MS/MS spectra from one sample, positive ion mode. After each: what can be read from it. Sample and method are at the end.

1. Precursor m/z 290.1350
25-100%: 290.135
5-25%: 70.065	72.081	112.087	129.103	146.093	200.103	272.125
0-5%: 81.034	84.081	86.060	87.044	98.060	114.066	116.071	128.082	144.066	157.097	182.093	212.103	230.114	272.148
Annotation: Composition C11H20N3O6+; not identified further. (p = 0.93). Retention time: 0.3 min.
Peaks: 70.065 = C4H8N+ | 72.081 = C4H10N+ | 81.034 = C5H5O+ | 84.081 = C5H10N+ | 86.060 = C4H8NO+ | 87.044 = C4H7O2+ | 98.060 = C5H8NO+ | 112.087 = C5H10N3+ | 114.066 = C4H8N3O+ | 116.071 = C5H10NO2+ | 128.082 = C5H10N3O+ | 129.103 = C6H13N2O+ | 144.066 = C6H10NO3+ | 146.093 = C5H12N3O2+ | 157.097 = C7H13N2O2+ | 182.093 = C8H12N3O2+ | 200.103 = C8H14N3O3+ (loss of C3H6O3) | 212.103 = C9H14N3O3+ (loss of C2H6O3) | 230.114 = C9H16N3O4+ (loss of C2H4O2) | 272.125 = C11H18N3O5+ (loss of H2O) | 290.135 = precursor

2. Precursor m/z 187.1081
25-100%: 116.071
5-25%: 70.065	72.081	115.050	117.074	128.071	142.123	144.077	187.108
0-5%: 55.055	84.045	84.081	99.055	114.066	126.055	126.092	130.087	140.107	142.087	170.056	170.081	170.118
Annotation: Likely formula C8H14N2O3 ([M+H]+, ion C8H15N2O3+). Likely class: Carboxylic acids and derivatives. (p = 0.97). Retention time: 0.3 min.
Peaks: 70.065 = C4H8N+ | 72.081 = C4H10N+ | 115.050 = C4H7N2O2+ (loss of C4H8O) | 116.071 = C5H10NO2+ (loss of C3H5NO) | 128.071 = C6H10NO2+ (loss of C2H5NO) | 187.108 = precursor
Structure candidates for C8H14N2O3 [M+H]+, most likely first: 0.47 Alanyl-proline, CC(N)C(=O)N1CCCC1C(=O)O | 0.04 1-[2-(methylamino)acetyl]pyrrolidine-2-carboxylic acid, CNCC(=O)N1CCCC1C(=O)O | 0.49 other

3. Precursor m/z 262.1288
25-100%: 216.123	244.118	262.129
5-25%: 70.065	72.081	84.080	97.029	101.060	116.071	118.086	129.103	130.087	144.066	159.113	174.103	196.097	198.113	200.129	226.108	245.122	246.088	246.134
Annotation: Composition C11H20NO6+; not identified further. (p = 1.00). Retention time: 0.3 min.
Peaks: 70.065 = C4H8N+ | 72.081 = C4H10N+ | 84.080 = C5H10N+ | 97.029 = C5H5O2+ | 101.060 = C5H9O2+ | 116.071 = C5H10NO2+ | 118.086 = C5H12NO2+ | 130.087 = C6H12NO2+ | 144.066 = C6H10NO3+ | 196.097 = C10H14NO3+ (loss of CH6O3) | 198.113 = C10H16NO3+ (loss of CH2O2 + H2O) | 200.129 = C10H18NO3+ (loss of CH2O3) | 216.123 = C10H18NO4+ (loss of CH2O2) | 226.108 = C11H16NO4+ (loss of 2 H2O) | 244.118 = C11H18NO5+ (loss of H2O) | 262.129 = precursor

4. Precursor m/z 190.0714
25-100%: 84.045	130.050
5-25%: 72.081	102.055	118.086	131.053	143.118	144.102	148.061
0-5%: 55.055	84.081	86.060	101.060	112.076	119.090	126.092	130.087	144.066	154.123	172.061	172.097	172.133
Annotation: [M+H]+, C7H11NO5, C(CC(NC(C)=O)C(=O)O)C(=O)O, N-acetyl-dl-glutamic acid [level 2]. Retention time: 0.3 min.
Peaks: 72.081 = C4H10N+ | 84.045 = C4H6NO+ | 84.081 = C5H10N+ | 86.060 = C4H8NO+ | 101.060 = C5H9O2+ (loss of C2H3NO3) | 102.055 = C4H8NO2+ (loss of C3H4O3) | 112.076 = C6H10NO+ (loss of CH2O4) | 118.086 = C5H12NO2+ (loss of C2O3) | 130.050 = C5H8NO3+ (piece *CC(NC(C)=O)C(=O)O) | 144.066 = C6H10NO3+ (loss of CH2O2) | 148.061 = C5H10NO4+ (loss of C2H2O) | 172.061 = C7H10NO4+ (loss of H2O)

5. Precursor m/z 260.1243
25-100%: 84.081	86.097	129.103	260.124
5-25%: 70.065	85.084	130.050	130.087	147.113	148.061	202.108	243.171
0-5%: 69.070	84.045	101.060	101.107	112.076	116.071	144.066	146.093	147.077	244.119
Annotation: Likely formula C10H17N3O5 ([M+H]+, ion C10H18N3O5+). Likely class: Carboxylic acids and derivatives. (p = 0.95). Retention time: 0.3 min.
Peaks: 70.065 = C4H8N+ | 84.045 = C4H6NO+ | 84.081 = C5H10N+ | 86.097 = C5H12N+ | 101.107 = C5H13N2+ | 116.071 = C5H10NO2+ | 129.103 = C6H13N2O+ | 130.050 = C5H8NO3+ | 130.087 = C6H12NO2+ | 146.093 = C5H12N3O2+ | 147.077 = C5H11N2O3+ | 147.113 = C6H15N2O2+ | 148.061 = C5H10NO4+ | 202.108 = C9H16NO4+ (loss of CH2N2O) | 260.124 = precursor

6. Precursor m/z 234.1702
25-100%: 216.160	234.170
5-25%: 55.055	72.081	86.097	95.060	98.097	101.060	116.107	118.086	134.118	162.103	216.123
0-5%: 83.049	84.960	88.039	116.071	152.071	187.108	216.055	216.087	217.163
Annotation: Likely formula C11H23NO4 ([M+H]+, ion C11H24NO4+). (p = 0.82). Retention time: 0.4 min.
Peaks: 55.055 = C4H7+ | 72.081 = C4H10N+ | 83.049 = C5H7O+ | 86.097 = C5H12N+ | 88.039 = C3H6NO2+ | 98.097 = C6H12N+ | 101.060 = C5H9O2+ | 116.071 = C5H10NO2+ | 116.107 = C6H14NO+ | 118.086 = C5H12NO2+ | 134.118 = C6H16NO2+ | 216.160 = C11H22NO3+ (loss of H2O) | 234.170 = precursor

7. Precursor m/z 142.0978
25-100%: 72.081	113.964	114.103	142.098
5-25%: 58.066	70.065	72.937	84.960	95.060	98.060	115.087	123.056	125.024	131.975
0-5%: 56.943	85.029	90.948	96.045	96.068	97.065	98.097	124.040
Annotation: Composition C6H12N3O+; not identified further. (p = 0.95). Retention time: 0.4 min.
Peaks: 58.066 = C3H8N+ (loss of C3H4N2O) | 70.065 = C4H8N+ (loss of C2H4N2O) | 72.081 = C4H10N+ (loss of C2H2N2O) | 95.060 = C5H7N2+ (loss of CH5NO) | 96.045 = C5H6NO+ (loss of CH6N2) | 98.060 = C5H8NO+ (loss of CH4N2) | 114.103 = C5H12N3+ (loss of CO) | 115.087 = C5H11N2O+ (loss of HCN) | 142.098 = precursor
Structure candidates for C6H11N3O [M+H]+, most likely first: 0.31 2-imino-1,5,5-trimethylimidazolidin-4-one, CN1C(=N)NC(=O)C1(C)C | 0.69 other

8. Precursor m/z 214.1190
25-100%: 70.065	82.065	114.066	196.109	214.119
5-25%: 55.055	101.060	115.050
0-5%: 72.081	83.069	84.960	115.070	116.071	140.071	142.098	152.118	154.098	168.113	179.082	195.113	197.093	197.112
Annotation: Composition C9H16N3O3+; not identified further. (p = 0.99). Retention time: 0.4 min.
Peaks: 55.055 = C4H7+ | 70.065 = C4H8N+ | 72.081 = C4H10N+ | 82.065 = C5H8N+ | 101.060 = C5H9O2+ | 114.066 = C4H8N3O+ | 115.050 = C4H7N2O2+ (loss of C5H9NO) | 142.098 = C6H12N3O+ (loss of C3H4O2) | 152.118 = C8H14N3+ (loss of CH2O3) | 154.098 = C7H12N3O+ (loss of C2H4O2) | 168.113 = C8H14N3O+ (loss of CH2O2) | 196.109 = C9H14N3O2+ (loss of H2O) | 197.093 = C9H13N2O3+ (loss of NH3) | 214.119 = precursor

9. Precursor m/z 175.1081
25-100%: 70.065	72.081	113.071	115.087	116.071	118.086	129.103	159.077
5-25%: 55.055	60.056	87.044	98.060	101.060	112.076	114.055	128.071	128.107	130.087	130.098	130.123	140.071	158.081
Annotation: Likely formula C7H14N2O3 ([M+H]+, ion C7H15N2O3+). (p = 0.87). Retention time: 0.4 min.
Peaks: 55.055 = C4H7+ | 70.065 = C4H8N+ | 72.081 = C4H10N+ | 87.044 = C4H7O2+ (loss of C3H8N2O) | 98.060 = C5H8NO+ (loss of C2H7NO2) | 101.060 = C5H9O2+ (loss of C2H6N2O) | 112.076 = C6H10NO+ (loss of CH5NO2) | 113.071 = C5H9N2O+ (loss of C2H6O2) | 114.055 = C5H8NO2+ (loss of C2H7NO) | 115.087 = C5H11N2O+ (loss of C2H4O2) | 116.071 = C5H10NO2+ (loss of C2H5NO) | 118.086 = C5H12NO2+ (loss of C2H3NO) | 128.071 = C6H10NO2+ (loss of CH5NO) | 129.103 = C6H13N2O+ (loss of CH2O2) | 130.087 = C6H12NO2+ (loss of CH3NO) | 140.071 = C7H10NO2+ (loss of H2O + NH3) | 158.081 = C7H12NO3+ (loss of NH3) | 159.077 = C6H11N2O3+ (loss of CH4)

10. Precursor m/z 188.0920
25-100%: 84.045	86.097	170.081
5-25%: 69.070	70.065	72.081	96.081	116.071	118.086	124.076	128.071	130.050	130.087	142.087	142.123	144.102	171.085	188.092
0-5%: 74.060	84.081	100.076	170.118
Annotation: Composition C8H14NO4+; not identified further. (p = 0.98). Retention time: 0.4 min.
Peaks: 69.070 = C5H9+ | 70.065 = C4H8N+ | 72.081 = C4H10N+ | 74.060 = C3H8NO+ | 84.045 = C4H6NO+ | 84.081 = C5H10N+ | 86.097 = C5H12N+ | 96.081 = C6H10N+ (loss of C2H4O4) | 100.076 = C5H10NO+ (loss of C3H4O3) | 116.071 = C5H10NO2+ (loss of C3H4O2) | 118.086 = C5H12NO2+ (loss of C3H2O2) | 124.076 = C7H10NO+ (loss of CH2O2 + H2O) | 128.071 = C6H10NO2+ (loss of C2H4O2) | 130.050 = C5H8NO3+ (loss of C3H6O) | 130.087 = C6H12NO2+ (loss of C2H2O2) | 142.087 = C7H12NO2+ (loss of CH2O2) | 144.102 = C7H14NO2+ (loss of CO2) | 170.081 = C8H12NO3+ (loss of H2O) | 188.092 = precursor

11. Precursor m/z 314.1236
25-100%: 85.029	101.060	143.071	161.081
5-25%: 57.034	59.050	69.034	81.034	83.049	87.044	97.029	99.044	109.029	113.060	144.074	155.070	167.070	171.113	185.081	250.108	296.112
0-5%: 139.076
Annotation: Composition C14H20NO7+; not identified further. (p = 0.99). Retention time: 0.4 min.
Peaks: 57.034 = C3H5O+ | 59.050 = C3H7O+ | 69.034 = C4H5O+ | 81.034 = C5H5O+ | 83.049 = C5H7O+ | 85.029 = C4H5O2+ | 87.044 = C4H7O2+ | 97.029 = C5H5O2+ | 99.044 = C5H7O2+ | 101.060 = C5H9O2+ | 109.029 = C6H5O2+ | 113.060 = C6H9O2+ | 139.076 = C8H11O2+ | 143.071 = C7H11O3+ | 155.070 = C8H11O3+ | 161.081 = C7H13O4+ | 167.070 = C9H11O3+ | 185.081 = C9H13O4+ | 250.108 = C13H16NO4+ (loss of CH2O2 + H2O) | 296.112 = C14H18NO6+ (loss of H2O)

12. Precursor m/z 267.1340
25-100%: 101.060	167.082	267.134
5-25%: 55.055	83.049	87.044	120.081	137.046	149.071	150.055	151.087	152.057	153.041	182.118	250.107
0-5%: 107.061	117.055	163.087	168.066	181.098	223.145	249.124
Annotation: Composition C13H19N2O4+; not identified further. This ion alone may not settle the call. (p = 0.98). Retention time: 0.5 min.
Peaks: 55.055 = C4H7+ | 83.049 = C5H7O+ | 87.044 = C4H7O2+ | 101.060 = C5H9O2+ | 107.061 = C6H7N2+ | 117.055 = C5H9O3+ | 120.081 = C8H10N+ | 149.071 = C8H9N2O+ | 150.055 = C8H8NO2+ | 151.087 = C8H11N2O+ | 163.087 = C9H11N2O+ | 167.082 = C8H11N2O2+ | 168.066 = C8H10NO3+ (loss of C5H9NO) | 181.098 = C9H13N2O2+ (loss of C4H6O2) | 182.118 = C10H16NO2+ (loss of C3H3NO2) | 223.145 = C12H19N2O2+ (loss of CO2) | 249.124 = C13H17N2O3+ (loss of H2O) | 250.107 = C13H16NO4+ (loss of NH3) | 267.134 = precursor

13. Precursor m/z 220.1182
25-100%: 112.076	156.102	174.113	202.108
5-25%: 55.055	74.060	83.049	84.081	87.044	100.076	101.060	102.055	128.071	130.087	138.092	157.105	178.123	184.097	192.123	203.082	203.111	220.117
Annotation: Likely formula C9H17NO5 ([M+H]+, ion C9H18NO5+). (p = 0.98). Retention time: 0.5 min.
Peaks: 55.055 = C4H7+ | 74.060 = C3H8NO+ | 83.049 = C5H7O+ | 84.081 = C5H10N+ | 87.044 = C4H7O2+ | 100.076 = C5H10NO+ | 101.060 = C5H9O2+ | 102.055 = C4H8NO2+ | 112.076 = C6H10NO+ | 128.071 = C6H10NO2+ (loss of C3H8O3) | 130.087 = C6H12NO2+ (loss of C3H6O3) | 138.092 = C8H12NO+ (loss of CH6O4) | 156.102 = C8H14NO2+ (loss of CH2O2 + H2O) | 174.113 = C8H16NO3+ (loss of CH2O2) | 184.097 = C9H14NO3+ (loss of 2 H2O) | 192.123 = C8H18NO4+ (loss of CO) | 202.108 = C9H16NO4+ (loss of H2O) | 220.117 = precursor

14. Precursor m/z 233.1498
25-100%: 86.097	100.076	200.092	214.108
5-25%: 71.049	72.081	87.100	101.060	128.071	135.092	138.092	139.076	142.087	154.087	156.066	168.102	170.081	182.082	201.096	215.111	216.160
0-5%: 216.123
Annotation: Composition C10H21N2O4+; not identified further. (p = 0.97). Retention time: 0.5 min.
Peaks: 71.049 = C4H7O+ | 72.081 = C4H10N+ | 86.097 = C5H12N+ | 100.076 = C5H10NO+ | 101.060 = C5H9O2+ | 128.071 = C6H10NO2+ | 135.092 = C8H11N2+ (loss of C2H10O4) | 138.092 = C8H12NO+ (loss of C2H9NO3) | 139.076 = C8H11O2+ (loss of C2H10N2O2) | 142.087 = C7H12NO2+ (loss of C3H9NO2) | 154.087 = C8H12NO2+ (loss of C2H9NO2) | 156.066 = C7H10NO3+ (loss of C3H11NO) | 168.102 = C9H14NO2+ (loss of CH7NO2) | 170.081 = C8H12NO3+ (loss of C2H9NO) | 216.123 = C10H18NO4+ (loss of NH3)

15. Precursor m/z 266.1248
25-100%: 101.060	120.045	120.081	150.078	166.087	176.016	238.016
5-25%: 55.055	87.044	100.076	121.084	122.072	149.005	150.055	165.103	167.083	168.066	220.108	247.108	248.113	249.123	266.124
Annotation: Likely formula C11H15N5O3 ([M+H]+, ion C11H16N5O3+). (p = 0.93). Retention time: 0.5 min.
Peaks: 55.055 = C4H7+ | 87.044 = C4H7O2+ | 100.076 = C5H10NO+ | 101.060 = C5H9O2+ | 120.045 = C7H6NO+ | 120.081 = C8H10N+ | 122.072 = C6H8N3+ | 150.055 = C8H8NO2+ | 150.078 = C6H8N5+ | 165.103 = C9H13N2O+ | 166.087 = C9H12NO2+ | 167.083 = C8H11N2O2+ (loss of C3H5N3O) | 168.066 = C8H10NO3+ (loss of C3H6N4) | 249.123 = C11H15N5O2+• | 266.124 = precursor
Structure candidates for C11H15N5O3 [M+H]+, most likely first: 0.14 N6-Methyl-deoxyadenosine, CNc1ncnc2c1ncn2C1CC(O)C(CO)O1 | 0.86 other

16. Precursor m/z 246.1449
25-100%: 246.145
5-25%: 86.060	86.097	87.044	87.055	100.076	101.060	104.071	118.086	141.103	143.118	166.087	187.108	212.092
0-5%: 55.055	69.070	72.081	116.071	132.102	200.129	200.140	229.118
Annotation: Likely formula C10H19N3O4 ([M+H]+, ion C10H20N3O4+). (p = 1.00). Retention time: 0.5 min.
Peaks: 55.055 = C4H7+ | 69.070 = C5H9+ | 72.081 = C4H10N+ | 86.060 = C4H8NO+ | 86.097 = C5H12N+ | 87.044 = C4H7O2+ | 87.055 = C3H7N2O+ | 100.076 = C5H10NO+ | 101.060 = C5H9O2+ | 104.071 = C4H10NO2+ | 116.071 = C5H10NO2+ | 118.086 = C5H12NO2+ | 132.102 = C6H14NO2+ | 141.103 = C7H13N2O+ | 143.118 = C7H15N2O+ | 166.087 = C9H12NO2+ (loss of CH8N2O2) | 187.108 = C8H15N2O3+ (loss of C2H5NO) | 200.140 = C9H18N3O2+ (loss of CH2O2) | 229.118 = C10H17N2O4+ (loss of NH3) | 246.145 = precursor
Structure candidates for C10H19N3O4 [M+H]+, most likely first: 0.06 Asparaginyl-Isoleucine, CCC(C)C(NC(=O)C(N)CC(N)=O)C(=O)O | 0.05 Asn-Leu, CC(C)CC(NC(=O)C(N)CC(N)=O)C(=O)O | 0.89 other

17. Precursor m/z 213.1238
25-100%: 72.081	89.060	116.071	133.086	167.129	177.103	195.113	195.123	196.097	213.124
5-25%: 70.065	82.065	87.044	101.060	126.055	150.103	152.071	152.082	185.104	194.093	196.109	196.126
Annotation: Likely formula C10H16N2O3 ([M+H]+, ion C10H17N2O3+). (p = 0.94). Retention time: 0.6 min.
Peaks: 70.065 = C4H8N+ | 72.081 = C4H10N+ | 82.065 = C5H8N+ | 87.044 = C4H7O2+ | 89.060 = C4H9O2+ | 101.060 = C5H9O2+ | 116.071 = C5H10NO2+ (loss of C5H7NO) | 126.055 = C6H8NO2+ (loss of C4H9NO) | 133.086 = C6H13O3+ (loss of C4H4N2) | 152.071 = C8H10NO2+ (loss of C2H7NO) | 177.103 = C10H13N2O+ (loss of 2 H2O) | 195.113 = C10H15N2O2+ (loss of H2O) | 196.097 = C10H14NO3+ (loss of NH3) | 213.124 = precursor
Structure candidates for C10H16N2O3 [M+H]+, most likely first: 0.13 OCCc1cnc(CCO)c(CCO)n1 (in silico) | 0.87 other

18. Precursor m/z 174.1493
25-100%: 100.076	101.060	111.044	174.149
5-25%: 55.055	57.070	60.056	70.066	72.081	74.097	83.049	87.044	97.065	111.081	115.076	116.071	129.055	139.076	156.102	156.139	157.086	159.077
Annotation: Likely formula C9H19NO2 ([M+H]+, ion C9H20NO2+). (p = 0.93). Retention time: 0.6 min.
Peaks: 55.055 = C4H7+ | 57.070 = C4H9+ | 70.066 = C4H8N+ | 72.081 = C4H10N+ | 74.097 = C4H12N+ | 83.049 = C5H7O+ (loss of C4H13NO) | 87.044 = C4H7O2+ (loss of C5H13N) | 97.065 = C6H9O+ (loss of C3H11NO) | 100.076 = C5H10NO+ (loss of C4H10O) | 101.060 = C5H9O2+ (loss of C4H11N) | 111.081 = C7H11O+ (loss of C2H9NO) | 115.076 = C6H11O2+ (loss of C3H9N) | 116.071 = C5H10NO2+ (loss of C4H10) | 156.139 = C9H18NO+ (loss of H2O) | 174.149 = precursor

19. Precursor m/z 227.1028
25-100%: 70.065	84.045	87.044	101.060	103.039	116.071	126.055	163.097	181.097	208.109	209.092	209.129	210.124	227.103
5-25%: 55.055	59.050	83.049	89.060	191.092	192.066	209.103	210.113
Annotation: Composition C10H15N2O4+; not identified further. (p = 1.00). Retention time: 0.6 min.
Peaks: 55.055 = C4H7+ | 59.050 = C3H7O+ | 70.065 = C4H8N+ | 83.049 = C5H7O+ | 84.045 = C4H6NO+ | 87.044 = C4H7O2+ | 89.060 = C4H9O2+ | 101.060 = C5H9O2+ | 103.039 = C4H7O3+ | 116.071 = C5H10NO2+ | 126.055 = C6H8NO2+ | 181.097 = C9H13N2O2+ (loss of CH2O2) | 192.066 = C10H10NO3+ (loss of H2O + NH3) | 209.092 = C10H13N2O3+ (loss of H2O) | 227.103 = precursor

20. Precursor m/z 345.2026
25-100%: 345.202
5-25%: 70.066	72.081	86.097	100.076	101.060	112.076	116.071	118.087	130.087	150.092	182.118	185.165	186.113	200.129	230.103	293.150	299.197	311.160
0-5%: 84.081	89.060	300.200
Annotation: Likely formula C16H28N2O6 ([M+H]+, ion C16H29N2O6+). (p = 0.94). Retention time: 0.6 min.
Peaks: 70.066 = C4H8N+ | 72.081 = C4H10N+ | 84.081 = C5H10N+ | 86.097 = C5H12N+ | 89.060 = C4H9O2+ | 100.076 = C5H10NO+ | 101.060 = C5H9O2+ | 112.076 = C6H10NO+ | 116.071 = C5H10NO2+ | 118.087 = C5H12NO2+ | 130.087 = C6H12NO2+ | 150.092 = C9H12NO+ | 182.118 = C10H16NO2+ | 185.165 = C10H21N2O+ | 186.113 = C9H16NO3+ | 200.129 = C10H18NO3+ | 230.103 = C10H16NO5+ | 293.150 = C15H21N2O4+ (loss of CH8O2) | 299.197 = C15H27N2O4+ (loss of CH2O2) | 311.160 = C15H23N2O5+ (loss of CH6O) | 345.202 = precursor
Structure candidates for C16H28N2O6 [M+H]+, most likely first: 0.23 CC(C)C(NC(=O)CCCCC(=O)NC(C(=O)O)C(C)C)C(=O)O | 0.77 other

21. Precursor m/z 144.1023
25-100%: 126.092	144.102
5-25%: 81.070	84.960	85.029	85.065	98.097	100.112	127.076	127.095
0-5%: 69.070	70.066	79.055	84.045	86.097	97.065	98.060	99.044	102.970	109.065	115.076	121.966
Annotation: Composition C7H14NO2+; not identified further. (p = 0.97). Retention time: 0.6 min.
Peaks: 81.070 = C6H9+ (loss of CH5NO2) | 85.029 = C4H5O2+ (loss of C3H9N) | 85.065 = C5H9O+ (loss of C2H5NO) | 98.060 = C5H8NO+ (loss of C2H6O) | 98.097 = C6H12N+ (loss of CH2O2) | 100.112 = C6H14N+ (loss of CO2) | 126.092 = C7H12NO+ (loss of H2O) | 127.076 = C7H11O2+ (loss of NH3) | 144.102 = precursor

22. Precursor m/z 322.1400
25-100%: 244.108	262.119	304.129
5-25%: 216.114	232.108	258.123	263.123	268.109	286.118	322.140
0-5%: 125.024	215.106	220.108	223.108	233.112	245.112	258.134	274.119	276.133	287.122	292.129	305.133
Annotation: Likely formula C15H19N3O5 ([M+H]+, ion C15H20N3O5+). (p = 0.95). Retention time: 0.7 min.
Peaks: 216.114 = C12H14N3O+ | 232.108 = C12H14N3O2+ (loss of C3H6O3) | 244.108 = C13H14N3O2+ (loss of C2H6O3) | 258.123 = C14H16N3O2+ (loss of CH2O2 + H2O) | 262.119 = C13H16N3O3+ (loss of C2H4O2) | 268.109 = C15H14N3O2+ (loss of 3 H2O) | 276.133 = C14H18N3O3+ (loss of CH2O2) | 286.118 = C15H16N3O3+ (loss of 2 H2O) | 292.129 = C14H18N3O4+ (loss of CH2O) | 304.129 = C15H18N3O4+ (loss of H2O) | 322.140 = precursor

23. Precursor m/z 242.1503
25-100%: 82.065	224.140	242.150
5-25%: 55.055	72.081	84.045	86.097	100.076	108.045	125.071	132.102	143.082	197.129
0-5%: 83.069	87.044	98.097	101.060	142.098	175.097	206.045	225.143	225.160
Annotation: Composition C11H20N3O3+; not identified further. (p = 0.93). Retention time: 0.7 min.
Peaks: 55.055 = C4H7+ | 72.081 = C4H10N+ | 82.065 = C5H8N+ | 84.045 = C4H6NO+ | 86.097 = C5H12N+ | 87.044 = C4H7O2+ | 98.097 = C6H12N+ | 100.076 = C5H10NO+ | 101.060 = C5H9O2+ | 108.045 = C6H6NO+ | 125.071 = C6H9N2O+ | 132.102 = C6H14NO2+ | 142.098 = C6H12N3O+ | 143.082 = C6H11N2O2+ (loss of C5H9NO) | 197.129 = C10H17N2O2+ (loss of CH3NO) | 224.140 = C11H18N3O2+ (loss of H2O) | 242.150 = precursor

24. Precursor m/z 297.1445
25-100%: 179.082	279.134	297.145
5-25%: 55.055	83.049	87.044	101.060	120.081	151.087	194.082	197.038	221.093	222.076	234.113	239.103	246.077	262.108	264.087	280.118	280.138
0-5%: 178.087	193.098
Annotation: Formula only (level 4): C14H20N2O5, [M+H]+. Retention time: 0.7 min.
Peaks: 55.055 = C4H7+ | 83.049 = C5H7O+ | 87.044 = C4H7O2+ | 101.060 = C5H9O2+ | 120.081 = C8H10N+ | 151.087 = C8H11N2O+ | 178.087 = C10H12NO2+ | 179.082 = C9H11N2O2+ | 193.098 = C10H13N2O2+ | 194.082 = C10H12NO3+ | 221.093 = C11H13N2O3+ (loss of C3H8O2) | 222.076 = C11H12NO4+ (loss of C3H9NO) | 234.113 = C13H16NO3+ (loss of CH5NO2) | 239.103 = C11H15N2O4+ (loss of C3H6O) | 262.108 = C14H16NO4+ (loss of H2O + NH3) | 279.134 = C14H19N2O4+ (loss of H2O) | 280.118 = C14H18NO5+ (loss of NH3) | 297.145 = precursor

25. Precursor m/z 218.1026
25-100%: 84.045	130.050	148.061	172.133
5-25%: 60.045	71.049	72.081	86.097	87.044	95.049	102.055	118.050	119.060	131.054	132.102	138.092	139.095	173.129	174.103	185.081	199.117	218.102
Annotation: Likely formula C9H15NO5 ([M+H]+, ion C9H16NO5+). (p = 0.96). Retention time: 0.8 min.
Peaks: 60.045 = C2H6NO+ | 71.049 = C4H7O+ | 72.081 = C4H10N+ | 84.045 = C4H6NO+ | 86.097 = C5H12N+ | 87.044 = C4H7O2+ | 95.049 = C6H7O+ | 102.055 = C4H8NO2+ | 118.050 = C4H8NO3+ | 130.050 = C5H8NO3+ (loss of C4H8O2) | 132.102 = C6H14NO2+ (loss of C3H2O3) | 138.092 = C8H12NO+ (loss of CH4O4) | 148.061 = C5H10NO4+ (loss of C4H6O) | 218.102 = precursor
Structure candidates for C9H15NO5 [M+H]+, most likely first: 0.45 2-(butanoylamino)pentanedioic acid, CCCC(=O)NC(CCC(=O)O)C(=O)O | 0.55 other

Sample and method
Organism or sample type: Homo sapiens
MS platform: Q Exactive
Study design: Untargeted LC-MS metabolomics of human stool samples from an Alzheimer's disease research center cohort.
Sample metadata: material: stool
Dataset: U19 Stanford ADRC Samples
